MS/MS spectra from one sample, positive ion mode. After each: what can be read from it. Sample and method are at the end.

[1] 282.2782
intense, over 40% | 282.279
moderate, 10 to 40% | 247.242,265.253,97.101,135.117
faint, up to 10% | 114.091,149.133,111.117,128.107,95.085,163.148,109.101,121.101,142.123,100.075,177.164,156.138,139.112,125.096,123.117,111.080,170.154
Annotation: C18H35NO, seen as [M+H]+: FA 18:1 amide. RT 10.5 min.
Annotated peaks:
  95.085: C7H11+
  97.101: C7H13+
  100.075: C5H10NO+
  109.101: C8H13+
  111.080: C7H11O+
  111.117: C8H15+
  114.091: C6H12NO+
  121.101: C9H13+
  123.117: C9H15+
  125.096: C8H13O+
  128.107: C7H14NO+
  135.117: C10H15+
  139.112: C9H15O+
  142.123: C8H16NO+
  149.133: C11H17+
  156.138: C9H18NO+
  170.154: C10H20NO+
  247.242: C18H31+ (H2O + NH3 lost)
  265.253: C18H33O+ (NH3 lost)
  282.279: C18H36NO+ precursor

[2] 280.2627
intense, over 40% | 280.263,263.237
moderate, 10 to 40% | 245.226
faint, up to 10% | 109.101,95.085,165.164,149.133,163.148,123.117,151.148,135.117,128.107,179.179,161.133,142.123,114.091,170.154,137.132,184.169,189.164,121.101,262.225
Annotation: Composition C18H34NO+; not identified further. RT 10.7 min.
Annotated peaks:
  95.085: C7H11+
  109.101: C8H13+
  114.091: C6H12NO+
  121.101: C9H13+
  123.117: C9H15+
  128.107: C7H14NO+
  135.117: C10H15+
  137.132: C10H17+
  142.123: C8H16NO+
  149.133: C11H17+
  151.148: C11H19+
  163.148: C12H19+
  165.164: C12H21+
  170.154: C10H20NO+
  179.179: C13H23+
  184.169: C11H22NO+ (C7H12 lost)
  245.226: C18H29+ (H2O + NH3 lost)
  263.237: C18H31O+ (NH3 lost)
  280.263: C18H34NO+ precursor

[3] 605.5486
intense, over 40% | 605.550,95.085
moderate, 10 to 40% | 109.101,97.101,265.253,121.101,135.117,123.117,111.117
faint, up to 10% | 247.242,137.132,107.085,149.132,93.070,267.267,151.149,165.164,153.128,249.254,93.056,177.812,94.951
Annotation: Composition C39H73O4+; not identified further. RT 10.1 min.
Annotated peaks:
  93.070: C7H9+
  95.085: C7H11+
  97.101: C7H13+
  107.085: C8H11+
  109.101: C8H13+
  111.117: C8H15+
  121.101: C9H13+
  123.117: C9H15+
  135.117: C10H15+
  137.132: C10H17+
  149.132: C11H17+
  151.149: C11H19+
  153.128: C10H17O+
  165.164: C12H21+
  247.242: C18H31+
  265.253: C18H33O+
  267.267: C18H35O+
  605.550: C39H73O4+ precursor

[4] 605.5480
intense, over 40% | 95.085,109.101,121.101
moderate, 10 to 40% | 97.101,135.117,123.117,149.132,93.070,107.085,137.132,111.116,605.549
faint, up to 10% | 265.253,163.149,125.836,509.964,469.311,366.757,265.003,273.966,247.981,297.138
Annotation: Likely formula C39H74O5 ([M+H-H2O]+, ion C39H73O4+). RT 13.2 min.
Annotated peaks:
  93.070: C7H9+
  95.085: C7H11+
  97.101: C7H13+
  107.085: C8H11+
  109.101: C8H13+
  111.116: C8H15+
  121.101: C9H13+
  123.117: C9H15+
  135.117: C10H15+
  137.132: C10H17+
  149.132: C11H17+
  163.149: C12H19+
  265.253: C18H33O+
  605.549: C39H73O4+ precursor

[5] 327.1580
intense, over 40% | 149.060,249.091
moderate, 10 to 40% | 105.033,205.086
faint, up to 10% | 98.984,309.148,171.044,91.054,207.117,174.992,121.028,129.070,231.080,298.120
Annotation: Composition C20H23O4+; not identified further. RT 9.8 min.
Annotated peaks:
  91.054: C7H7+
  105.033: C7H5O+
  149.060: C9H9O2+
  171.044: C11H7O2+
  205.086: C12H13O3+
  207.117: C16H15+
  249.091: C17H13O2+ (C3H10O2 lost)
  309.148: C20H21O3+ (H2O lost)

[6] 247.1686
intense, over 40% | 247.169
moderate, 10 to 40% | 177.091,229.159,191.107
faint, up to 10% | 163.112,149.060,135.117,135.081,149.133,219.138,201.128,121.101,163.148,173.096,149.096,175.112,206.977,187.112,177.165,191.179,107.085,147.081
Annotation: Composition C16H23O2+; not identified further. RT 13.3 min.
Annotated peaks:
  107.085: C8H11+
  121.101: C9H13+
  135.081: C9H11O+
  135.117: C10H15+
  147.081: C10H11O+
  149.060: C9H9O2+ (C7H14 lost)
  149.096: C10H13O+ (C6H10O lost)
  149.133: C11H17+ (C5H6O2 lost)
  163.112: C11H15O+ (C5H8O lost)
  163.148: C12H19+ (C4H4O2 lost)
  173.096: C12H13O+ (C4H10O lost)
  175.112: C12H15O+ (C4H8O lost)
  177.091: C11H13O2+ (C5H10 lost)
  177.165: C13H21+ (C3H2O2 lost)
  187.112: C13H15O+ (C3H8O lost)
  191.107: C12H15O2+ (C4H8 lost)
  191.179: C14H23+ (C2O2 lost)
  201.128: C14H17O+ (C2H6O lost)
  219.138: C14H19O2+ (C2H4 lost)
  229.159: C16H21O+ (H2O lost)
  247.169: C16H23O2+ precursor
Structure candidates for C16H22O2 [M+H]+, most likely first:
  3-(4-ethoxyphenyl)-2,2-diethylcyclobutan-1-one, CCOc1ccc(C2CC(=O)C2(CC)CC)cc1 (10%)
  other (90%)

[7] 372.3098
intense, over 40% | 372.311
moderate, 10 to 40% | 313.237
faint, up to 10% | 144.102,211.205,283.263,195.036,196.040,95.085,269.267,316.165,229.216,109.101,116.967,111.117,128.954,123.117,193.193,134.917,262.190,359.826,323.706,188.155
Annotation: Composition C21H42NO4+; not identified further. RT 13.7 min.
Annotated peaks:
  95.085: C7H11+
  109.101: C8H13+
  111.117: C8H15+
  123.117: C9H15+
  144.102: C7H14NO2+
  211.205: C14H27O+
  229.216: C14H29O2+
  283.263: C18H35O2+ (C3H7NO2 lost)
  313.237: C18H33O4+ (C3H9N lost)
  372.311: C21H42NO4+ precursor

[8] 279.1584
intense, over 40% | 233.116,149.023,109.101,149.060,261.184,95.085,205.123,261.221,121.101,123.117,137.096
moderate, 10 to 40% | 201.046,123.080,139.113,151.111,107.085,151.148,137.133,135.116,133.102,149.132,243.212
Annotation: Likely formula C16H22O4 ([M+H]+, ion C16H23O4+). RT 9.7 min.
Annotated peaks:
  95.085: C7H11+
  107.085: C8H11+
  109.101: C8H13+
  121.101: C9H13+
  123.080: C8H11O+
  123.117: C9H15+
  133.102: C10H13+
  135.116: C10H15+
  137.096: C9H13O+
  137.133: C10H17+
  139.113: C9H15O+
  149.023: C8H5O3+
  149.060: C9H9O2+
  149.132: C11H17+
  151.111: C10H15O+
  151.148: C11H19+
  205.123: C13H17O2+ (C3H6O2 lost)
  233.116: C14H17O3+ (C2H6O lost)
Structure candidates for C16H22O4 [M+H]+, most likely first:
  Dibutyl phthalate, CCCCOC(=O)c1ccccc1C(=O)OCCCC (17%)
  diethyl 2,3,5,6-tetramethylbenzene-1,4-dicarboxylate, CCOC(=O)c1c(C)c(C)c(C(=O)OCC)c(C)c1C (5%)
  Diisobutyl phthalate, CC(C)COC(=O)c1ccccc1C(=O)OCC(C)C (4%)
  other (74%)

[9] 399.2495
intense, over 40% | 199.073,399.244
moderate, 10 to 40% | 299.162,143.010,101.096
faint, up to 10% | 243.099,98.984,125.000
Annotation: C18H39O7P, seen as [M+H]+. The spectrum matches Tri(butoxyethyl)phosphate, CCCCOCCOP(=O)(OCCOCCCC)OCCOCCCC (MSI level 2). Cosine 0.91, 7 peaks. RT 11.6 min.
Annotated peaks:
  98.984: H4O4P+
  101.096: C6H13O+ (piece *CCOCCCC)
  125.000: C2H6O4P+
  143.010: C2H8O5P+
  199.073: C6H16O5P+
  243.099: C8H20O6P+
  299.162: C12H28O6P+ (piece *OP(=O)(OCCOCCCC)OCCOCCCC)

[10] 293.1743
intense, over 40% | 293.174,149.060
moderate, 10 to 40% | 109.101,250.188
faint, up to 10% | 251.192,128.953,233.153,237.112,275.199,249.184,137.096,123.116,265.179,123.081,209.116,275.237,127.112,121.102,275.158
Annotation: Composition C17H25O4+; not identified further. RT 12.3 min.
Annotated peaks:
  109.101: C8H13+
  149.060: C9H9O2+
  233.153: C15H21O2+ (C2H4O2 lost)
  237.112: C13H17O4+ (C4H8 lost)
  293.174: C17H25O4+ precursor

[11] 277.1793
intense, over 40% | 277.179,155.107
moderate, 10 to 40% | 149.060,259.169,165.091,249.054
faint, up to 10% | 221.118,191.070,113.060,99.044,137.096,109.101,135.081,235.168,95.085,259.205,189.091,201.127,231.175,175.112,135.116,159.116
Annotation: Composition C17H25O3+; not identified further. RT 12.0 min.
Annotated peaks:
  95.085: C7H11+
  99.044: C5H7O2+
  109.101: C8H13+
  113.060: C6H9O2+
  135.081: C9H11O+
  137.096: C9H13O+
  149.060: C9H9O2+
  155.107: C9H15O2+
  165.091: C10H13O2+
  189.091: C12H13O2+ (C5H12O lost)
  191.070: C11H11O3+ (C6H14 lost)
  221.118: C13H17O3+ (C4H8 lost)
  235.168: C15H23O2+ (C2H2O lost)
  259.169: C17H23O2+ (H2O lost)
  277.179: C17H25O3+ precursor

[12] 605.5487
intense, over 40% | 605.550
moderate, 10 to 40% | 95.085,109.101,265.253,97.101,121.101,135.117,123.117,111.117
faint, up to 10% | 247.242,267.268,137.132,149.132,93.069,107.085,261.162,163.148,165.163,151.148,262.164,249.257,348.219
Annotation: Composition C39H73O4+; not identified further. Class: Glycerolipids. RT 12.2 min.
Annotated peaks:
  93.069: C7H9+
  95.085: C7H11+
  97.101: C7H13+
  107.085: C8H11+
  109.101: C8H13+
  111.117: C8H15+
  121.101: C9H13+
  123.117: C9H15+
  135.117: C10H15+
  137.132: C10H17+
  149.132: C11H17+
  151.148: C11H19+
  163.148: C12H19+
  165.163: C12H21+
  247.242: C18H31+
  249.257: C18H33+
  265.253: C18H33O+
  267.268: C18H35O+
  605.550: C39H73O4+ precursor

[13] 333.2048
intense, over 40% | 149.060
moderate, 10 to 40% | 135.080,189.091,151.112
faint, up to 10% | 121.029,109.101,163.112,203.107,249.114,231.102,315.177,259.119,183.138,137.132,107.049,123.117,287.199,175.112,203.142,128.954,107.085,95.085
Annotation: Composition C20H29O4+; not identified further. RT 13.4 min.
Annotated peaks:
  109.101: C8H13+
  121.029: C7H5O2+
  135.080: C9H11O+
  149.060: C9H9O2+
  151.112: C10H15O+
  163.112: C11H15O+
  189.091: C12H13O2+
  203.107: C13H15O2+

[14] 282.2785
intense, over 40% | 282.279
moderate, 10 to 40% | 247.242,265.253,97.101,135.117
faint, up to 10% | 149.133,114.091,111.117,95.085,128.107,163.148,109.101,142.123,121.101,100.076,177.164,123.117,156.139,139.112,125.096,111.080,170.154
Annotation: FA 18:1 amide, C18H35NO, [M+H]+ (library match). Double-bond position and branching are not determined. RT 12.8 min.
Annotated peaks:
  95.085: C7H11+
  97.101: C7H13+
  100.076: C5H10NO+
  109.101: C8H13+
  111.080: C7H11O+
  111.117: C8H15+
  114.091: C6H12NO+
  121.101: C9H13+
  123.117: C9H15+
  125.096: C8H13O+
  128.107: C7H14NO+
  135.117: C10H15+
  139.112: C9H15O+
  142.123: C8H16NO+
  149.133: C11H17+
  156.139: C9H18NO+
  170.154: C10H20NO+
  247.242: C18H31+ (H2O + NH3 lost)
  265.253: C18H33O+ (NH3 lost)
  282.279: C18H36NO+ precursor

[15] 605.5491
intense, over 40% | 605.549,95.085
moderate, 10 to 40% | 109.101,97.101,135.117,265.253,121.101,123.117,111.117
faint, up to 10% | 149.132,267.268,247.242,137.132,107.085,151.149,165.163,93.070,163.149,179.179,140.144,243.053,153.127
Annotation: Composition C39H73O4+; not identified further. RT 11.1 min.
Annotated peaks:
  93.070: C7H9+
  95.085: C7H11+
  97.101: C7H13+
  107.085: C8H11+
  109.101: C8H13+
  111.117: C8H15+
  121.101: C9H13+
  123.117: C9H15+
  135.117: C10H15+
  137.132: C10H17+
  149.132: C11H17+
  151.149: C11H19+
  153.127: C10H17O+
  163.149: C12H19+
  179.179: C13H23+
  247.242: C18H31+
  265.253: C18H33O+
  267.268: C18H35O+
  605.549: C39H73O4+ precursor

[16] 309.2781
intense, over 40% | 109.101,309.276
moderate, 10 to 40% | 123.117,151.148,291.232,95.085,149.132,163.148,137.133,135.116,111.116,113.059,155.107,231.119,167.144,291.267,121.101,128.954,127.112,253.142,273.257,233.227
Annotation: Composition C20H37O2+; not identified further. RT 13.1 min.
Annotated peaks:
  95.085: C7H11+
  109.101: C8H13+
  111.116: C8H15+
  113.059: C6H9O2+
  121.101: C9H13+
  123.117: C9H15+
  127.112: C8H15O+
  135.116: C10H15+
  137.133: C10H17+
  149.132: C11H17+
  151.148: C11H19+
  155.107: C9H15O2+
  163.148: C12H19+
  167.144: C11H19O+
  233.227: C17H29+ (C3H8O2 lost)
  273.257: C20H33+ (2 H2O lost)
  291.267: C20H35O+ (H2O lost)
  309.276: C20H37O2+ precursor

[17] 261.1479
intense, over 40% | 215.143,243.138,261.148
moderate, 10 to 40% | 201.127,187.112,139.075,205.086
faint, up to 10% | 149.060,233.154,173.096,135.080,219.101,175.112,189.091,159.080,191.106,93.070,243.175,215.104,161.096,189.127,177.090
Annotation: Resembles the [M+H-H2O]+ spectrum of parthenolide (C=C1C(=O)OC2C1CCC(C)=CCCC1(C)OC21, m/z 231.1380); the precursor differs by +CH2O. That gives C16H21O3+. The link is tentative. RT 9.7 min.
Annotated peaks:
  93.070: C7H9+
  135.080: C9H11O+
  149.060: C9H9O2+
  159.080: C11H11O+
  161.096: C11H13O+
  173.096: C12H13O+ (C4H8O2 lost)
  175.112: C12H15O+ (C4H6O2 lost)
  177.090: C11H13O2+ (C5H8O lost)
  187.112: C13H15O+ (C3H6O2 lost)
  189.091: C12H13O2+ (C4H8O lost)
  189.127: C13H17O+ (C3H4O2 lost)
  191.106: C12H15O2+ (C4H6O lost)
  201.127: C14H17O+ (C2H4O2 lost)
  205.086: C12H13O3+ (C4H8 lost)
  215.143: C15H19O+ (CH2O2 lost)
  219.101: C13H15O3+ (C3H6 lost)
  233.154: C15H21O2+ (CO lost)
  243.138: C16H19O2+ (H2O lost)
  261.148: C16H21O3+ precursor

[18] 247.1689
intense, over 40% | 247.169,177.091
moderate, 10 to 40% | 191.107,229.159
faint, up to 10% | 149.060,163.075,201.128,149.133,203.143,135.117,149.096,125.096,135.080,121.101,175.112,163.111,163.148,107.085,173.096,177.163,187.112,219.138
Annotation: Composition C16H23O2+; not identified further. RT 12.2 min.
Annotated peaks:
  107.085: C8H11+
  121.101: C9H13+
  125.096: C8H13O+
  135.080: C9H11O+
  135.117: C10H15+
  149.060: C9H9O2+ (C7H14 lost)
  149.096: C10H13O+ (C6H10O lost)
  149.133: C11H17+ (C5H6O2 lost)
  163.075: C10H11O2+ (C6H12 lost)
  163.111: C11H15O+ (C5H8O lost)
  163.148: C12H19+ (C4H4O2 lost)
  173.096: C12H13O+ (C4H10O lost)
  175.112: C12H15O+ (C4H8O lost)
  177.091: C11H13O2+ (C5H10 lost)
  177.163: C13H21+ (C3H2O2 lost)
  187.112: C13H15O+ (C3H8O lost)
  191.107: C12H15O2+ (C4H8 lost)
  201.128: C14H17O+ (C2H6O lost)
  203.143: C14H19O+ (C2H4O lost)
  219.138: C14H19O2+ (C2H4 lost)
  229.159: C16H21O+ (H2O lost)
  247.169: C16H23O2+ precursor
Structure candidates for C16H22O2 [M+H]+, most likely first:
  3-(4-ethoxyphenyl)-2,2-diethylcyclobutan-1-one, CCOc1ccc(C2CC(=O)C2(CC)CC)cc1 (10%)
  other (90%)

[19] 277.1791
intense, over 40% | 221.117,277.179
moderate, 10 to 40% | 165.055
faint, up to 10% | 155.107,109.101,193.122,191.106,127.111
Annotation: Composition C17H25O3+; not identified further. RT 10.3 min.
Annotated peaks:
  109.101: C8H13+
  155.107: C9H15O2+
  165.055: C9H9O3+
  193.122: C12H17O2+ (C5H8O lost)
  221.117: C13H17O3+ (C4H8 lost)
  277.179: C17H25O3+ precursor

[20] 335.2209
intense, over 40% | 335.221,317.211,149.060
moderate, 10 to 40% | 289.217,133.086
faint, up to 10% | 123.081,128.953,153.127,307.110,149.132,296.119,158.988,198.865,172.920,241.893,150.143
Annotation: Likely formula C20H30O4 ([M+H]+, ion C20H31O4+). RT 12.0 min.
Annotated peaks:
  123.081: C8H11O+
  149.060: C9H9O2+
  149.132: C11H17+
  153.127: C10H17O+
  289.217: C19H29O2+ (CH2O2 lost)
  317.211: C20H29O3+ (H2O lost)
  335.221: C20H31O4+ precursor

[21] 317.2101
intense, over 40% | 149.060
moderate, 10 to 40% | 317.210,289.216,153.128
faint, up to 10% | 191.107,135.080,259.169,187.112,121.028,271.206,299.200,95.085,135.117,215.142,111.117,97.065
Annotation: Composition C20H29O3+; not identified further. RT 11.9 min.
Annotated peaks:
  135.080: C9H11O+
  149.060: C9H9O2+
  153.128: C10H17O+
  191.107: C12H15O2+
  259.169: C17H23O2+ (C3H6O lost)
  289.216: C19H29O2+ (CO lost)
  317.210: C20H29O3+ precursor

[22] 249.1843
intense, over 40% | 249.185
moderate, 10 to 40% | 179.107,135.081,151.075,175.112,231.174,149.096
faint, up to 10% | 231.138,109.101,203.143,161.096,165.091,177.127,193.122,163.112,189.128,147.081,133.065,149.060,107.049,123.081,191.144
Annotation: Composition C16H25O2+; not identified further. RT 9.7 min.
Annotated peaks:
  107.049: C7H7O+
  109.101: C8H13+
  123.081: C8H11O+
  133.065: C9H9O+
  135.081: C9H11O+
  147.081: C10H11O+
  149.060: C9H9O2+
  149.096: C10H13O+
  151.075: C9H11O2+ (C7H14 lost)
  161.096: C11H13O+ (C5H12O lost)
  163.112: C11H15O+ (C5H10O lost)
  165.091: C10H13O2+ (C6H12 lost)
  175.112: C12H15O+ (C4H10O lost)
  177.127: C12H17O+ (C4H8O lost)
  179.107: C11H15O2+ (C5H10 lost)
  189.128: C13H17O+ (C3H8O lost)
  191.144: C13H19O+ (C3H6O lost)
  193.122: C12H17O2+ (C4H8 lost)
  203.143: C14H19O+ (C2H6O lost)
  231.174: C16H23O+ (H2O lost)
  249.185: C16H25O2+ precursor

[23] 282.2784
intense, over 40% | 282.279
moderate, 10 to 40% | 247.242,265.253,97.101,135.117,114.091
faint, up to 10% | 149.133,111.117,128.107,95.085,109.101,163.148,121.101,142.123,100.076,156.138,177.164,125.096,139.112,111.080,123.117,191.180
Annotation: FA 18:1 amide, C18H35NO, [M+H]+ (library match). RT 9.4 min.
Annotated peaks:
  95.085: C7H11+
  97.101: C7H13+
  100.076: C5H10NO+
  109.101: C8H13+
  111.080: C7H11O+
  111.117: C8H15+
  114.091: C6H12NO+
  121.101: C9H13+
  123.117: C9H15+
  125.096: C8H13O+
  128.107: C7H14NO+
  135.117: C10H15+
  139.112: C9H15O+
  142.123: C8H16NO+
  149.133: C11H17+
  156.138: C9H18NO+
  247.242: C18H31+ (H2O + NH3 lost)
  265.253: C18H33O+ (NH3 lost)
  282.279: C18H36NO+ precursor

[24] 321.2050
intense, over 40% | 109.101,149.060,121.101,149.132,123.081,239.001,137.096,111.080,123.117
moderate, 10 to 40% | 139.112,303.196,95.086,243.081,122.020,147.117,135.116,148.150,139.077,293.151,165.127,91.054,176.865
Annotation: Composition C19H29O4+; not identified further. RT 11.5 min.
Annotated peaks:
  91.054: C7H7+
  95.086: C7H11+
  109.101: C8H13+
  111.080: C7H11O+
  121.101: C9H13+
  123.081: C8H11O+
  123.117: C9H15+
  135.116: C10H15+
  137.096: C9H13O+
  139.112: C9H15O+
  147.117: C11H15+
  149.060: C9H9O2+
  149.132: C11H17+
  165.127: C11H17O+
  303.196: C19H27O3+ (H2O lost)

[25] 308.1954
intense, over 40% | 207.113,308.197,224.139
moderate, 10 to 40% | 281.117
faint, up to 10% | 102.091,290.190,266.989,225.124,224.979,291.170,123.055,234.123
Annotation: Composition C16H26N3O3+; not identified further. RT 10.6 min.
Annotated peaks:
  102.091: C5H12NO+
  207.113: C11H15N2O2+
  224.139: C11H18N3O2+ (C5H8O lost)
  308.197: C16H26N3O3+ precursor

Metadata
Organism: Homo sapiens
Instrument: LTQ Orbitrap Velos
Material: Calu-3 2B4 cells
Time: 0 hours
Treatment: MERS-CoV expressing RFP infection
Method: lipidomics, positive mode
Title: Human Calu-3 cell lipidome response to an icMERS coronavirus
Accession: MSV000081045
